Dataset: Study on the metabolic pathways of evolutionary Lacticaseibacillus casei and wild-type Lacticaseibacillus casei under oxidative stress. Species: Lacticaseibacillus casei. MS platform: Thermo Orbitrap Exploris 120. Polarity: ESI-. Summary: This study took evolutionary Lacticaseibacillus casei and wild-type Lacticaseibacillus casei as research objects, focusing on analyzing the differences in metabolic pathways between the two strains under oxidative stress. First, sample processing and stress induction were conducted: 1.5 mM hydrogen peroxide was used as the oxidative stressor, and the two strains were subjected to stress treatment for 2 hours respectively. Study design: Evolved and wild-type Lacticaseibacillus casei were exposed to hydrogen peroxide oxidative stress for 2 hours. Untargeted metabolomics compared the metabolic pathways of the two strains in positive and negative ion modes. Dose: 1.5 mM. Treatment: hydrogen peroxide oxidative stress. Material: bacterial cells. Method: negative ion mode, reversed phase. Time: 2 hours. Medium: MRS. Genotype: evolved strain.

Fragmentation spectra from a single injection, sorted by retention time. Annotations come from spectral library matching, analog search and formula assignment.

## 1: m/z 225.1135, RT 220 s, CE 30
225.113 24 = precursor, 59.014 100 = C2H3O2-
Best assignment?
Likely formula C12H18O4 ([M-H]-, ion C12H17O4-).
Ranked candidates for C12H18O4 [M-H]-: 0.42 12-hydroxyjasmonic acid, O=C(O)CC1CCC(=O)C1CC=CCCO; 0.06 4'-hydroxyjasmonic acid, CC(O)C=CCC1C(=O)CCC1CC(=O)O; 0.52 something else

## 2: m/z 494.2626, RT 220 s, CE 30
494.262 100 = precursor, 377.183 12 = C18H25N4O5-, 333.193 9 = C17H25N4O3-, 326.209 29 = C16H28N3O4-, 282.219 11 = C15H28N3O2-, 184.073 21 = C7H10N3O3-, 167.046 9 = C7H7N2O3-, 127.051 3 = C5H7N2O2-, 116.072 28 = C5H10NO2-, 54.919 5
What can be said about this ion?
Likely formula C23H37N5O7 ([M-H]-, ion C23H36N5O7-). Class: Polypeptides.

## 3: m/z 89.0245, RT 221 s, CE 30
89.024 100 = precursor, 87.009 1, 71.014 1 = C3H3O2- (loss of H2O), 59.014 1 = C2H3O2- (loss of CH2O), 43.019 14 = C2H3O- (loss of CH2O2), 41.003 2 = C2HO- (loss of CH4O2)
What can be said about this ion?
The ion is C3H5O3-.

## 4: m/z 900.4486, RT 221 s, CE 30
900.447 87 = precursor, 882.436 22 = C42H60N9O12- (loss of H2O), 870.435 40 = C41H60N9O12- (loss of CH2O), 649.320 100 = C30H45N6O10-, 631.310 59, 438.237 31, 403.162 22, 324.157 100 = C15H22N3O5-, 227.140 84 = C11H19N2O3-, 220.109 47 = C11H14N3O2-
Best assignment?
Likely formula C42H63N9O13 ([M-H]-, ion C42H62N9O13-).

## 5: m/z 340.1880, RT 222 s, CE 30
340.188 65 = precursor, 296.198 36 = C15H26N3O3- (loss of CO2), 223.109 62 = C11H15N2O3-, 195.150 4, 183.114 6 = C9H15N2O2-, 180.103 5 = C10H14NO2-, 179.119 4 = C10H15N2O-, 127.051 5 = C5H7N2O2-, 116.072 100 = C5H10NO2-
Annotation?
The ion is C16H26N3O5-.

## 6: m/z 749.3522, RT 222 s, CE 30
749.351 100 = precursor, 731.342 5 = C38H47N6O9- (loss of H2O), 705.363 5 = C37H49N6O8- (loss of CO2), 372.156 8 = C19H22N3O5-, 358.177 4 = C19H24N3O4-, 261.124 47 = C14H17N2O3-, 225.088 14 = C10H13N2O4-, 214.088 6 = C13H12NO2-, 164.072 4 = C9H10NO2-, 128.035 51 = C5H6NO3-
What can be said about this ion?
Likely formula C38H50N6O10 ([M-H]-, ion C38H49N6O10-). Class: Carboxylic acids and derivatives.
Ranked candidates for C38H50N6O10 [M-H]-: 0.47 CC(C)C(NC(=O)C1CCCN1C(=O)C(N)Cc1ccc(O)cc1)C(=O)NC(CCC(=O)O)C(=O)N1CCCC1C(=O)NC(Cc1ccccc1)C(=O)O; 0.10 CC(C)C(NC(=O)C(N)Cc1ccc(O)cc1)C(=O)N1CCCC1C(=O)NC(CCC(=O)O)C(=O)N1CCCC1C(=O)NC(Cc1ccccc1)C(=O)O; 0.43 something else

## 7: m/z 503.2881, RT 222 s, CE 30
503.288 100 = precursor, 459.298 4 = C25H39N4O4- (loss of CO2), 353.255 3, 275.140 20 = C15H19N2O3-, 227.140 87 = C11H19N2O3-, 183.150 15 = C10H19N2O-, 169.098 5 = C8H13N2O2-, 167.083 4 = C8H11N2O2-, 130.087 6 = C6H12NO2-, 55.922 5
What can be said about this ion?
The ion is C26H39N4O6-.

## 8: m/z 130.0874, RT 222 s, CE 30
130.087 11 = precursor, 85.066 100 = C5H9O- (loss of CH3NO)
Which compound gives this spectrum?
The ion is C6H12NO2-.

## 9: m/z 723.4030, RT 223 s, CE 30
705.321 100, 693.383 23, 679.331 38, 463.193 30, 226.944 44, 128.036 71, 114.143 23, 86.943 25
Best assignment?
No confident match or formula.

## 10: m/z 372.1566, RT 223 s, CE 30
372.156 47 = precursor, 328.165 19, 231.114 37 = C13H15N2O2-, 224.104 14 = C10H14N3O3-, 181.098 41 = C9H13N2O2-, 164.072 100 = C9H10NO2-, 163.088 30 = C9H11N2O-, 147.045 11 = C9H7O2-, 127.051 24 = C5H7N2O2-, 112.040 13 = C5H6NO2-
Annotation?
Likely formula C19H23N3O5 ([M-H]-, ion C19H22N3O5-).
Ranked candidates for C19H23N3O5 [M-H]-: 0.21 O=C1CCC(C(=O)N2CCCC2C(=O)NC(Cc2ccccc2)C(=O)O)N1 (in silico); 0.79 something else

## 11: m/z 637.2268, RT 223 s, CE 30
619.216 24 = C30H31N6O9- (loss of H2O), 398.100 19 = C19H16N3O7-, 257.094 5 = C14H13N2O3-, 244.062 86 = C13H10NO4-, 220.109 100 = C11H14N3O2-, 153.031 20 = C6H5N2O3-, 146.061 36 = C9H8NO-, 109.017 32 = C5H3NO2-•, 96.009 10 = C4H2NO2-, 73.041 8 = C2H5N2O-
Annotation?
The ion is C30H33N6O10-. This ion alone may not settle the call.

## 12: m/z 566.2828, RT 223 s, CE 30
566.284 100 = precursor, 548.272 20 = C26H38N5O8- (loss of H2O), 435.188 34 = C20H27N4O7-, 417.177 25 = C20H25N4O6-, 326.208 83 = C16H28N3O4-, 239.067 33 = C10H11N2O5-, 238.084 12 = C10H12N3O4-, 195.077 10 = C9H11N2O3-, 130.087 19 = C6H12NO2-, 128.035 40 = C5H6NO3-
Annotation?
Likely formula C26H41N5O9 ([M-H]-, ion C26H40N5O9-). Class: Polypeptides.

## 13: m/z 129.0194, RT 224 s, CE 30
129.020 47 = precursor, 101.024 14 = C4H5O3- (loss of CO), 86.061 20, 85.029 100 = C4H5O2- (loss of CO2), 57.035 8 = C3H5O- (loss of C2O3), 44.998 5 = CHO2- (loss of C4H4O2)
Which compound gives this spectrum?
Likely formula C5H6O4 ([M-H]-, ion C5H5O4-).
Ranked candidates for C5H6O4 [M-H]-: 0.20 Citraconic acid, CC(=CC(=O)O)C(=O)O; 0.07 2-methyl-3,4-dioxobutanoic acid, CC(C(=O)O)C(=O)C=O; 0.04 O=C1CCC(C(=O)O)O1; 0.04 2,5-dioxopentanoic acid, O=CCCC(=O)C(=O)O; 0.65 something else

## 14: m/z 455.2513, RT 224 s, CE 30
455.252 10 = precursor, 411.225 100 = C19H31N4O6- (loss of C2H4O), 367.235 19 = C18H31N4O4- (loss of C3H4O3), 292.203 9 = C16H26N3O2-, 240.135 13 = C11H18N3O3-, 223.109 6 = C11H15N2O3-, 187.109 8 = C8H15N2O3-, 140.072 5 = C7H10NO2-, 127.051 60 = C5H7N2O2-, 74.025 10 = C2H4NO2-
Which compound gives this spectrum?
Likely formula C21H36N4O7 ([M-H]-, ion C21H35N4O7-). Class: Polypeptides.

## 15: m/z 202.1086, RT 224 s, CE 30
202.108 100 = precursor, 184.097 1 = C9H14NO3- (loss of H2O), 164.836 2, 158.119 25 = C8H16NO2- (loss of CO2), 156.104 1, 140.108 3 = C8H14NO- (loss of CH2O3), 130.087 17 = C6H12NO2- (loss of C3H4O2), 123.045 2 = C7H7O2- (loss of C2H9NO2), 114.093 3 = C6H12NO- (loss of C3H4O3), 73.029 1
Annotation?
Likely formula C9H17NO4 ([M-H]-, ion C9H16NO4-). Class: Carboxylic acids and derivatives.
Ranked candidates for C9H17NO4 [M-H]-: 0.24 N-Lactoyl-leucine (N-Lac-Leu), CC(C)CC(NC(=O)C(C)O)C(=O)O; 0.04 N-Lactoyl-isoleucine (N-Lac-Ile), CCC(C)C(NC(=O)C(C)O)C(=O)O (in silico); 0.72 something else

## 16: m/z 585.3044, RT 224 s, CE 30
585.304 100 = precursor, 541.317 4, 484.293 6 = C26H38N5O4-, 318.146 4 = C16H20N3O4-, 274.156 6 = C15H20N3O2-, 266.151 4 = C13H20N3O3-, 261.124 19 = C14H17N2O3-, 170.094 10 = C7H12N3O2-, 164.072 5 = C9H10NO2-, 65.035 5
Best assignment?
Likely formula C29H42N6O7 ([M-H]-, ion C29H41N6O7-). Class: Polypeptides.
Ranked candidates for C29H42N6O7 [M-H]-: 0.07 CC(C)CC(NC(=O)C1CCCN1C(=O)CN)C(=O)NCC(=O)N1CCCC1C(=O)NC(Cc1ccccc1)C(=O)O (in silico); 0.05 CCC(C)C(NC(=O)C1CCCN1C(=O)CN)C(=O)NCC(=O)N1CCCC1C(=O)NC(Cc1ccccc1)C(=O)O (in silico); 0.88 something else

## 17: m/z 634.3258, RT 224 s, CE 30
634.325 18 = precursor, 528.284 8, 519.262 55 = C29H35N4O5-, 413.219 38 = C22H29N4O4-, 330.182 11 = C18H24N3O3-, 276.172 38 = C15H22N3O2-, 259.146 9 = C15H19N2O2-, 224.141 29 = C11H18N3O2-, 136.040 9 = C7H6NO2-, 114.056 100 = C5H8NO2-
What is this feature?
Likely formula C34H45N5O7 ([M-H]-, ion C34H44N5O7-).

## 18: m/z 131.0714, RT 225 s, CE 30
131.071 100 = precursor, 87.045 3 = C4H7O2- (loss of C2H4O), 85.066 51 = C5H9O- (loss of CH2O2), 85.029 3 = C4H5O2- (loss of C2H6O)
Identity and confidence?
The ion is C6H11O3-.

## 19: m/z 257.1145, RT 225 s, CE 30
257.115 24 = precursor, 221.842 10, 213.125 100 = C10H17N2O3- (loss of CO2), 195.115 13 = C10H15N2O2- (loss of CH2O3), 169.135 14 = C9H17N2O- (loss of C2O4), 169.098 15 = C8H13N2O2- (loss of C3H4O3), 130.087 17 = C6H12NO2-, 128.071 16 = C6H10NO2-, 126.020 19 = C5H4NO3-, 100.040 9 = C4H6NO2-
Identity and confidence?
Likely formula C11H18N2O5 ([M-H]-, ion C11H17N2O5-). Class: Carboxylic acids and derivatives.

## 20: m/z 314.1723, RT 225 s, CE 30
314.173 100 = precursor, 270.183 24 = C13H24N3O3- (loss of CO2), 270.125 35, 242.188 72 = C12H24N3O2- (loss of C2O3), 185.057 71 = C7H9N2O4-, 141.067 43 = C6H9N2O2-, 130.087 23 = C6H12NO2-, 129.103 21 = C6H13N2O-, 127.051 71 = C5H7N2O2-, 116.072 49 = C5H10NO2-
What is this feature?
Likely formula C14H25N3O5 ([M-H]-, ion C14H24N3O5-).

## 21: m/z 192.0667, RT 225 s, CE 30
192.067 100 = precursor, 148.077 15 = C9H10NO- (loss of CO2), 147.045 42 = C9H7O2- (loss of CH3NO), 112.012 3, 91.055 88 = C7H7-, 44.014 3
What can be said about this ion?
The ion is C10H10NO3-.

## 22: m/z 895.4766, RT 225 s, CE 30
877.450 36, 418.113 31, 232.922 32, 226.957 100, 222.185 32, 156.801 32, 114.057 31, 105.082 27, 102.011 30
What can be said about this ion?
Unknown.

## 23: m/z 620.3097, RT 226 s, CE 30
620.310 25 = precursor, 505.246 27 = C28H33N4O5-, 470.278 18 = C25H36N5O4-, 461.256 10 = C27H33N4O3-, 358.178 8 = C19H24N3O4-, 314.187 20 = C18H24N3O2-, 278.151 75 = C14H20N3O3-, 261.124 12 = C14H17N2O3-, 155.083 25 = C7H11N2O2-, 114.056 100 = C5H8NO2-
What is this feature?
Likely formula C33H43N5O7 ([M-H]-, ion C33H42N5O7-).
Ranked candidates for C33H43N5O7 [M-H]-: 0.17 CC(C)C(N)C(=O)NC(Cc1ccc(O)cc1)C(=O)N1CCCC1C(=O)NC(Cc1ccccc1)C(=O)N1CCCC1C(=O)O (in silico); 0.06 CC(C)C(NC(=O)C(N)Cc1ccc(O)cc1)C(=O)N1CCCC1C(=O)NC(Cc1ccccc1)C(=O)N1CCCC1C(=O)O; 0.77 something else

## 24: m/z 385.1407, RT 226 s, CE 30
192.067 100 = C10H10NO3-, 147.045 6 = C9H7O2-, 130.087 4 = C6H12NO2-, 91.055 4
Best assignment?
The ion is C20H21N2O6-.

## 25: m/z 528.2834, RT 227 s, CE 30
528.283 91 = precursor, 471.262 6 = C25H35N4O5- (loss of C2H3NO), 357.182 8 = C20H25N2O4-, 313.192 14 = C19H25N2O2-, 300.135 27 = C16H18N3O3-, 227.140 100 = C11H19N2O3-, 200.108 3, 183.150 5 = C10H19N2O-, 170.094 13 = C7H12N3O2-, 130.087 10 = C6H12NO2-
Annotation?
The ion is C27H38N5O6-. Class: Polypeptides.

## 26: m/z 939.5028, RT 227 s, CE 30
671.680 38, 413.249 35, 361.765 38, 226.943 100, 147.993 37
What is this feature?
Not annotated.

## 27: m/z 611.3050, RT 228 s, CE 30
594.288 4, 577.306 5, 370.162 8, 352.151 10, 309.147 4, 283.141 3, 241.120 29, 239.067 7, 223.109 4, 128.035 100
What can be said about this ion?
Unassigned.

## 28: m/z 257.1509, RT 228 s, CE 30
257.150 94 = precursor, 213.161 16 = C11H21N2O2- (loss of CO2), 185.166 100 = C10H21N2O- (loss of C2O3), 169.134 9 = C9H17N2O- (loss of C3H4O3), 169.098 12 = C8H13N2O2- (loss of C4H8O2), 140.072 22 = C7H10NO2-, 130.087 16 = C6H12NO2-, 126.020 14 = C5H4NO3-, 116.072 61 = C5H10NO2-, 74.025 7 = C2H4NO2-
Best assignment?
The ion is C12H21N2O4-. Class: Carboxylic acids and derivatives.

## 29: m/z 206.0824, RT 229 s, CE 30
206.082 38 = precursor, 164.072 100 = C9H10NO2- (loss of C2H2O), 147.045 24 = C9H7O2- from *C(Cc1ccccc1)C(=O)O, 125.873 5, 91.055 25 = C7H7- from *Cc1ccccc1, 70.030 15 = C3H4NO-, 58.030 27 = C2H4NO-
Identity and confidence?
Putatively N-acetylphenylalanine (C11H13NO3, [M-H]-): CC(=O)NC(Cc1ccccc1)C(=O)O. Belongs to Organic acids and derivatives > Carboxylic acids and derivatives.

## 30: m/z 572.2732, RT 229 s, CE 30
529.250 5, 528.246 100 = C26H34N5O7- (loss of C2H4O), 270.146 4, 257.094 7 = C14H13N2O3-, 213.124 10 = C10H17N2O3-, 127.051 6 = C5H7N2O2-
What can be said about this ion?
Likely formula C28H39N5O8 ([M-H]-, ion C28H38N5O8-). Class: Polypeptides.
Ranked candidates for C28H39N5O8 [M-H]-: 0.22 CC(C)C(NC(=O)C1CCCN1C(=O)C(NC(=O)C(Cc1ccccc1)NC(=O)C1CCC(=O)N1)C(C)O)C(=O)O (in silico); 0.78 something else
